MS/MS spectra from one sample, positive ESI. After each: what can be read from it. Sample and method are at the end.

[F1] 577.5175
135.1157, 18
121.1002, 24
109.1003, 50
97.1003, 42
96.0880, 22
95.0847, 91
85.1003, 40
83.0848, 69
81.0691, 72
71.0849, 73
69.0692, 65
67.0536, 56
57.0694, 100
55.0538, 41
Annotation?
Ion formula C37H69O4+; adduct and structure open. Class: Glycerolipids. Estimated probability 1.00. Retention time: 14.8 min.
Assigned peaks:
55.0538: C4H7+
57.0694: C4H9+
67.0536: C5H7+
69.0692: C5H9+
71.0849: C5H11+
81.0691: C6H9+
83.0848: C6H11+
85.1003: C6H13+
95.0847: C7H11+
97.1003: C7H13+
109.1003: C8H13+
121.1002: C9H13+
135.1157: C10H15+

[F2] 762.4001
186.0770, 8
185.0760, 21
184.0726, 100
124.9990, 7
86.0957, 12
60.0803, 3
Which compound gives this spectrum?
No confident match or formula. Retention time: 14.9 min.

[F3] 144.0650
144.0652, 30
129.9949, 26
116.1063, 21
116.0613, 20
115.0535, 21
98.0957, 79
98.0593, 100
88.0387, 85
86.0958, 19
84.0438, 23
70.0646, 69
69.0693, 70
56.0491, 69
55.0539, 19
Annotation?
Ion formula C6H10NO3+; adduct and structure open. Estimated probability 0.98. Retention time: 14.9 min.
Assigned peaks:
55.0539: C4H7+
56.0491: C3H6N+
69.0693: C5H9+
70.0646: C4H8N+
84.0438: C4H6NO+
88.0387: C3H6NO2+
98.0593: C5H8NO+
144.0652: C6H10NO3+ precursor

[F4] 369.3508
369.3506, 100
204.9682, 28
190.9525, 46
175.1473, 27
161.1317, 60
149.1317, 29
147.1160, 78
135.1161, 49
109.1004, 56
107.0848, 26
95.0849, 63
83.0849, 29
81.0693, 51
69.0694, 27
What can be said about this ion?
Ion formula C27H45+; adduct and structure open. Class: Steroids and steroid derivatives. Estimated probability 1.00. Retention time: 14.9 min.
Assigned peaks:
69.0694: C5H9+
81.0693: C6H9+
83.0849: C6H11+
95.0849: C7H11+
107.0848: C8H11+
109.1004: C8H13+
135.1161: C10H15+
147.1160: C11H15+
149.1317: C11H17+
161.1317: C12H17+
175.1473: C13H19+
369.3506: C27H45+ precursor

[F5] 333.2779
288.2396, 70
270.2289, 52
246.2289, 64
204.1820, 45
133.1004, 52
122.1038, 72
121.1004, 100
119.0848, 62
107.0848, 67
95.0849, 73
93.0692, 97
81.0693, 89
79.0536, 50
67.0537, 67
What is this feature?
Ion formula C22H37O2+; adduct and structure open. Estimated probability 1.00. Retention time: 14.9 min.
Assigned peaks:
67.0537: C5H7+
79.0536: C6H7+
81.0693: C6H9+
93.0692: C7H9+
95.0849: C7H11+
107.0848: C8H11+
119.0848: C9H11+
121.1004: C9H13+
133.1004: C10H13+
Structure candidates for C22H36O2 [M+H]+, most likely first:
Ganaxolone, CC(=O)C1CCC2C3CCC4CC(C)(O)CCC4(C)C3CCC12C: 10%
something else: 90%

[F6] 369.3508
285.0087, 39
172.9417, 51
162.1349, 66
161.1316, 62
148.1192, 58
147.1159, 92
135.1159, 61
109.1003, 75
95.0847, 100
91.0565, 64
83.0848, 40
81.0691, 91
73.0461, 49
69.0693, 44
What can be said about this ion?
Ion formula C27H45+; adduct and structure open. Estimated probability 0.93. Retention time: 14.9 min.
Assigned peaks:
69.0693: C5H9+
81.0691: C6H9+
83.0848: C6H11+
95.0847: C7H11+
109.1003: C8H13+
135.1159: C10H15+
147.1159: C11H15+
161.1316: C12H17+
Structure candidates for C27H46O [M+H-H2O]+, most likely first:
Cholesterol, CC(C)CCCC(C)C1CCC2C3CC=C4CC(O)CCC4(C)C3CCC12C: 15%
something else: 85%

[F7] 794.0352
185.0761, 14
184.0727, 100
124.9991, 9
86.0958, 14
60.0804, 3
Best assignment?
Unknown. Retention time: 14.9 min.

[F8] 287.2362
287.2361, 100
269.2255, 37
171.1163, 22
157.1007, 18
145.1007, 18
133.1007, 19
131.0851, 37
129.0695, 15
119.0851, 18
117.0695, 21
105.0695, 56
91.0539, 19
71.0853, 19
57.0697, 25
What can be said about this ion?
Ion formula C20H31O+; adduct and structure open. Estimated probability 1.00. Retention time: 14.9 min.
Assigned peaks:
57.0697: C4H9+
71.0853: C5H11+
91.0539: C7H7+
105.0695: C8H9+
117.0695: C9H9+
119.0851: C9H11+
129.0695: C10H9+
131.0851: C10H11+
133.1007: C10H13+
145.1007: C11H13+
157.1007: C12H13+
171.1163: C13H15+
269.2255: C20H29+
287.2361: C20H31O+ precursor

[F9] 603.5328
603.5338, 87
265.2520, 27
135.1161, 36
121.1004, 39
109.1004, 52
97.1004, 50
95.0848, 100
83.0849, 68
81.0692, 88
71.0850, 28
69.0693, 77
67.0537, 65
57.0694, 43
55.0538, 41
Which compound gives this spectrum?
Ion formula C39H71O4+; adduct and structure open. Class: Glycerolipids. Estimated probability 1.00. Retention time: 14.9 min.
Assigned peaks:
55.0538: C4H7+
57.0694: C4H9+
67.0537: C5H7+
69.0693: C5H9+
71.0850: C5H11+
81.0692: C6H9+
83.0849: C6H11+
95.0848: C7H11+
97.1004: C7H13+
109.1004: C8H13+
121.1004: C9H13+
135.1161: C10H15+
603.5338: C39H71O4+ precursor

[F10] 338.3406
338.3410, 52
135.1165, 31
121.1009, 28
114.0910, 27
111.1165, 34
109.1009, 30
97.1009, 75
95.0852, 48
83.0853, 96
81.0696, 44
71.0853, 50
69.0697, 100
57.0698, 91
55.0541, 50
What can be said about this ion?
Ion formula C22H44NO+; adduct and structure open. Class: Fatty Acyls. May be an in-source fragment. Estimated probability 1.00. Retention time: 14.9 min.
Assigned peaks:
55.0541: C4H7+
57.0698: C4H9+
69.0697: C5H9+
71.0853: C5H11+
81.0696: C6H9+
83.0853: C6H11+
95.0852: C7H11+
97.1009: C7H13+
109.1009: C8H13+
111.1165: C8H15+
114.0910: C6H12NO+
121.1009: C9H13+
135.1165: C10H15+
338.3410: C22H44NO+ precursor

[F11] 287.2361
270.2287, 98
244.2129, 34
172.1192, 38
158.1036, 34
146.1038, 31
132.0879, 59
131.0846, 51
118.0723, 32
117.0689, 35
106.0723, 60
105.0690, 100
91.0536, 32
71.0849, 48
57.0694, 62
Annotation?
Ion formula C20H31O+; adduct and structure open. Estimated probability 0.98. Retention time: 14.9 min.
Assigned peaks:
57.0694: C4H9+
71.0849: C5H11+
91.0536: C7H7+
105.0690: C8H9+
117.0689: C9H9+
131.0846: C10H11+

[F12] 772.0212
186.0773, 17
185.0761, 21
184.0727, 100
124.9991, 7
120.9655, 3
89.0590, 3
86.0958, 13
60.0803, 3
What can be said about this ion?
Not annotated. Retention time: 14.9 min.

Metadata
Sample origin: Homo sapiens
Mass spectrometer: Orbitrap Fusion Lumos
Extract: cold ethanol protein precipitation
Group: suite 2 material C
Material: plasma (NIST RM 8231 suite)
Method: C18 HSS T3, positive mode
Title: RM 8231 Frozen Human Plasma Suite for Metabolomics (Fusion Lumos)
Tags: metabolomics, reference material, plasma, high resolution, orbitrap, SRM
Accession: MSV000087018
